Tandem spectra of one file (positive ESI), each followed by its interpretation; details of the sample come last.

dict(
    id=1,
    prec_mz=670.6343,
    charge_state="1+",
    ms2=[(60.045,79,"C2H6NO+"),(91.952,51),(240.196,13,"C14H26NO2+"),(256.163,15),(264.269,43,"C18H34N+"),(265.253,22,"C18H33O+"),(282.280,100,"C18H36NO+"),(300.291,43,"C18H38NO2+"),(430.090,14),(652.624,59,"C41H82NO4+ loss of H2O")]
)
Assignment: C41H84NO5+; most likely C41H83NO5 as [M+H]+. No structure assigned. Class: Sphingolipids. Estimated probability 0.91. It comes off at 15.3 min. Energy setting: 27.5.

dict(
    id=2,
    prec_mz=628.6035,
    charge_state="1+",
    ms2=[(71.086,7,"C5H11+"),(85.101,5,"C6H13+"),(91.954,5),(95.086,7,"C7H11+"),(99.081,5,"C6H11O+"),(109.102,4,"C8H13+"),(250.253,11,"C17H32N+"),(252.270,6,"C17H34N+"),(262.254,100,"C18H32N+"),(262.281,4),(264.269,66,"C18H34N+"),(280.264,18,"C18H34NO+"),(282.281,8,"C18H36NO+"),(355.288,8),(411.347,10)]
)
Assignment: Fragments are those of a ceramide. Mass fits Cer 42:3;O2, C42H79NO3, as [M+H-H2O]+. Sum composition; the individual chains are not resolved. It comes off at 15.3 min. Energy setting: 27.5.

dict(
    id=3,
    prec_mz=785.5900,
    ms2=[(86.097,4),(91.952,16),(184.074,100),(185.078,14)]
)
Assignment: No confident match or formula. It comes off at 15.3 min. Energy setting: 27.5.

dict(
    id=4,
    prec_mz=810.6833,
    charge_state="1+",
    ms2=[(86.097,22),(91.953,6),(146.982,27),(184.074,47),(252.269,10,"C17H34N+"),(264.269,100,"C18H34N+"),(282.280,12,"C18H36NO+"),(626.586,8),(627.593,51,"C39H79O5+"),(751.587,17)]
)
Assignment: HexCer 18:1;O2/24:1, C48H91NO8, [M+H]+; hexosylceramide by its class-specific fragments. Double-bond positions are not determined. It comes off at 15.4 min. Energy setting: 27.5.

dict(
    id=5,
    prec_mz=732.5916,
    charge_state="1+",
    ms2=[(57.034,9,"C3H5O+"),(57.070,27,"C4H9+"),(71.086,24,"C5H11+"),(85.102,23,"C6H13+"),(91.953,28),(109.045,6),(131.934,6),(156.091,6),(184.074,100,"C5H15NO4P+"),(547.596,8),(591.567,10),(640.599,7),(689.109,9)]
)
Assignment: Ion formula C41H83NO7P+; adduct and structure open. Class: Glycerophospholipids. Estimated probability 0.93. It comes off at 15.4 min. Energy setting: 27.5.

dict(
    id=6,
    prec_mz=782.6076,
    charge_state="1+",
    ms2=[(57.071,10,"C4H9+"),(67.055,6,"C5H7+"),(69.070,5,"C5H9+"),(71.086,7,"C5H11+"),(81.070,10,"C6H9+"),(85.102,5,"C6H13+"),(86.097,9,"C5H12N+"),(91.950,8),(95.086,11,"C7H11+"),(121.102,6,"C9H13+"),(146.982,20),(184.074,100,"C5H15NO4P+"),(294.318,4,"C20H40N+"),(363.291,14,"C23H39O3+"),(391.322,34,"C25H43O3+"),(392.294,10),(420.326,6),(577.519,4,"C37H69O4+"),(599.503,7,"C39H67O4+")]
)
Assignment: Ion formula C45H85NO7P+; adduct and structure open. Class: Glycerophospholipids. Estimated probability 0.97. It comes off at 15.4 min. Energy setting: 27.5.

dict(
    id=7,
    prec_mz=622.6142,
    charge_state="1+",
    ms2=[(60.045,20,"C2H6NO+"),(91.951,58),(104.026,10),(264.269,100,"C18H34N+"),(266.288,20,"C18H36N+"),(284.295,54,"C18H38NO+"),(604.603,65,"C40H78NO2+ loss of H2O")]
)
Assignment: C40H80NO3+; most likely C40H79NO3 as [M+H]+. No structure assigned. Class: Sphingolipids. Estimated probability 0.98. It comes off at 15.6 min. Energy setting: 27.5.

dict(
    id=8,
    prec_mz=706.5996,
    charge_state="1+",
    ms2=[(57.070,31,"C4H9+"),(71.086,38,"C5H11+"),(85.101,44,"C6H13+"),(91.954,100),(95.086,53,"C7H11+"),(137.997,31),(184.074,69),(260.220,33),(272.258,36,"C16H34NO2+"),(305.123,35),(340.407,41),(411.347,79,"C25H47O4+"),(431.526,36),(489.392,35,"C31H53O4+"),(517.427,47,"C33H57O4+"),(694.358,41)]
)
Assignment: Precursor ion composition C43H80NO6+; no structure assigned. It comes off at 15.7 min. Energy setting: 27.5.

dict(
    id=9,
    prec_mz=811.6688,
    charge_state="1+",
    ms2=[(86.097,30,"C5H12N+"),(91.951,17),(146.982,52,"C2H5NaO4P+"),(184.074,100),(185.078,11),(394.943,4),(628.604,51),(752.601,27,"C42H84NNaO6P+ loss of C3H9N")]
)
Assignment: Ion formula C45H93N2NaO6P+; adduct and structure open. This ion alone may not settle the call. Estimated probability 0.90. It comes off at 15.7 min. Energy setting: 27.5.

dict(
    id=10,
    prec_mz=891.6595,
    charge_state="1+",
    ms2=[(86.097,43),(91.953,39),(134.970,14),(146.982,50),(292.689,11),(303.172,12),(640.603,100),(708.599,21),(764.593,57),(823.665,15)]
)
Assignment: No annotation. It comes off at 15.7 min. Energy setting: 27.5.

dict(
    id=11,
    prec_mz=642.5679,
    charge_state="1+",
    ms2=[(57.071,46,"C4H9+"),(71.086,35,"C5H11+"),(81.070,34,"C6H9+"),(91.950,56),(95.086,47,"C7H11+"),(183.177,36),(397.333,45,"C24H45O4+"),(425.366,100,"C26H49O4+"),(507.678,35)]
)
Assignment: C38H76NO6+; most likely C38H72O6 as [M+NH4]+. No structure assigned. Class: Glycerolipids. Estimated probability 0.95. It comes off at 15.7 min. Energy setting: 27.5.

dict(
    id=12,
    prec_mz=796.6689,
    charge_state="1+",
    ms2=[(91.953,33),(184.074,60),(252.270,12,"C17H34N+"),(264.269,100,"C18H34N+"),(264.292,9),(520.352,11)]
)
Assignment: hexosylceramide; HexCer 18:1;O2/23:1; C47H89NO8; [M+H]+. It comes off at 15.9 min. Energy setting: 27.5.

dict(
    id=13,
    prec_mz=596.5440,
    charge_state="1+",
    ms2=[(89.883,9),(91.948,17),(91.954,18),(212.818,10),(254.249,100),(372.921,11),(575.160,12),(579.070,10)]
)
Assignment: No confident match or formula. It comes off at 16.0 min. Energy setting: 27.5.

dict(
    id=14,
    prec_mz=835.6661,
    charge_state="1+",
    ms2=[(86.097,28,"C5H12N+"),(91.953,7),(146.982,29,"C2H5NaO4P+"),(184.074,73),(185.078,18),(186.079,4),(652.603,100),(776.595,31,"C44H84NNaO6P+ loss of C3H9N"),(835.669,8,"C47H93N2NaO6P+ (precursor)")]
)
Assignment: C47H93N2NaO6P+; most likely C47H93N2O6P as [M+Na]+. No structure assigned. Class: Sphingolipids. Estimated probability 0.92. It comes off at 16.0 min. Energy setting: 27.5.

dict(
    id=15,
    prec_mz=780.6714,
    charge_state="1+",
    ms2=[(86.097,6,"C5H12N+"),(91.950,12),(95.086,4,"C7H11+"),(146.983,19),(184.074,8),(252.270,11,"C17H34N+"),(264.269,100,"C18H34N+"),(282.280,10,"C18H36NO+"),(597.487,7),(777.194,4)]
)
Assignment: C47H90NO7+; most likely C47H91NO8 as [M+H-H2O]+. No structure assigned. Estimated probability 0.95. It comes off at 16.0 min. Energy setting: 27.5.

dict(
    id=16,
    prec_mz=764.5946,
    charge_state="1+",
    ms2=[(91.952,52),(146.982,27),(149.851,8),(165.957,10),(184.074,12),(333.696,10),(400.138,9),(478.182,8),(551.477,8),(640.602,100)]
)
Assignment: Not annotated. It comes off at 16.0 min. Energy setting: 27.5.

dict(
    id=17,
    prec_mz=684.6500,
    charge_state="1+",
    ms2=[(57.070,5,"C4H9+"),(60.045,79,"C2H6NO+"),(72.045,5,"C3H6NO+"),(86.060,5,"C4H8NO+"),(90.055,5,"C3H8NO2+"),(91.950,19),(160.128,4),(252.269,11,"C17H34N+"),(264.269,51,"C18H34N+"),(265.254,20,"C18H33O+"),(282.280,100,"C18H36NO+"),(300.290,47,"C18H38NO2+"),(329.354,4),(384.383,7,"C24H50NO2+"),(444.323,5),(648.627,19,"C42H82NO3+ loss of 2 H2O"),(666.641,52,"C42H84NO4+ loss of H2O")]
)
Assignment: C42H86NO5+; most likely C42H85NO5 as [M+H]+. No structure assigned. Class: Sphingolipids. Estimated probability 0.96. It comes off at 16.1 min. Energy setting: 27.5.

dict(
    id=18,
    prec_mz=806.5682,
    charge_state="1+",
    ms2=[(86.097,10,"C5H12N+"),(91.953,20),(146.983,12),(184.074,100,"C5H15NO4P+"),(185.077,8),(186.078,6),(264.269,50,"C18H34N+"),(282.352,5),(623.505,9)]
)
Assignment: C46H81NO8P+; most likely C46H80NO8P as [M+H]+. No structure assigned. Class: Glycerophospholipids. Estimated probability 0.91. It comes off at 16.1 min. Energy setting: 27.5.

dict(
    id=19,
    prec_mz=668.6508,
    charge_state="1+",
    ms2=[(56.050,4,"C3H6N+"),(57.070,8,"C4H9+"),(60.045,100,"C2H6NO+"),(71.086,5,"C5H11+"),(81.070,7,"C6H9+"),(85.102,5,"C6H13+"),(91.949,10),(91.955,6),(95.086,9,"C7H11+"),(97.101,6,"C7H13+"),(109.102,8,"C8H13+"),(252.269,6,"C17H34N+"),(264.270,50,"C18H34N+"),(265.252,16,"C18H33O+"),(282.280,72,"C18H36NO+"),(300.291,66,"C18H38NO2+"),(318.301,15,"C18H40NO3+"),(368.390,19,"C24H50NO+"),(632.640,17,"C42H82NO2+ loss of 2 H2O"),(650.649,58,"C42H84NO3+ loss of H2O")]
)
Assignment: C42H86NO4+; most likely C42H85NO4 as [M+H]+. No structure assigned. Class: Sphingolipids. Estimated probability 0.96. It comes off at 16.4 min. Energy setting: 27.5.

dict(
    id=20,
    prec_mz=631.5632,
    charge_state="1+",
    ms2=[(55.055,19,"C4H7+"),(57.071,23,"C4H9+"),(67.055,46,"C5H7+"),(69.070,70,"C5H9+"),(71.086,21,"C5H11+"),(81.070,72,"C6H9+"),(83.086,72,"C6H11+"),(85.102,11,"C6H13+"),(91.953,27),(93.070,14,"C7H9+"),(95.086,100,"C7H11+"),(97.101,72,"C7H13+"),(107.086,13,"C8H11+"),(109.101,56,"C8H13+"),(111.117,31,"C8H15+"),(121.102,51,"C9H13+"),(123.118,32,"C9H15+"),(135.117,39,"C10H15+"),(137.133,8,"C10H17+"),(149.133,22,"C11H17+"),(151.148,11,"C11H19+"),(163.150,11,"C12H19+"),(241.110,8),(264.270,19),(265.252,10,"C18H33O+"),(293.286,15,"C20H37O+"),(394.704,9),(631.569,63,"C41H75O4+ (precursor)")]
)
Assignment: C41H75O4+; most likely C41H76O5 as [M+H-H2O]+. No structure assigned. Class: Glycerolipids. Estimated probability 0.91. It comes off at 16.4 min. Energy setting: 27.5.

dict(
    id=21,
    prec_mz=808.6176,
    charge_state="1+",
    ms2=[(67.055,11,"C5H7+"),(69.071,6,"C5H9+"),(81.071,8,"C6H9+"),(86.097,6,"C5H12N+"),(91.948,15),(91.954,21),(93.071,6,"C7H9+"),(95.086,6,"C7H11+"),(97.102,8,"C7H13+"),(107.086,6,"C8H11+"),(117.071,7,"C9H9+"),(119.086,9,"C9H11+"),(121.102,11,"C9H13+"),(131.087,6,"C10H11+"),(133.102,6,"C10H13+"),(139.861,5),(146.983,18,"C2H5NaO4P+"),(147.118,5,"C11H15+"),(164.009,7,"C2H8NNaO4P+"),(171.117,6),(184.074,100),(203.181,8,"C15H23+"),(210.124,6),(269.231,6),(350.380,14,"C24H48N+"),(361.275,32),(382.983,5),(448.356,13,"C24H51NO4P+")]
)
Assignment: Ion formula C45H88NNaO7P+; adduct and structure open. Class: Glycerophospholipids. This ion alone may not settle the call. Estimated probability 0.96. It comes off at 16.4 min. Energy setting: 27.5.

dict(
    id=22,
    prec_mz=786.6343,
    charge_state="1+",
    ms2=[(91.953,5),(184.074,100,"C5H15NO4P+")]
)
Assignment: C45H89NO7P+; most likely C45H88NO7P as [M+H]+. No structure assigned. Class: Glycerophospholipids. Estimated probability 0.98. It comes off at 16.5 min. Energy setting: 27.5.

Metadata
Sample origin: Mus musculus
MS platform: Thermo Q Exactive Orbitrap
Sample metadata: material: blood plasma; medium: linoleic acid-enriched diet; treatment: dimethyl fumarate; sample source: Plasma
Project: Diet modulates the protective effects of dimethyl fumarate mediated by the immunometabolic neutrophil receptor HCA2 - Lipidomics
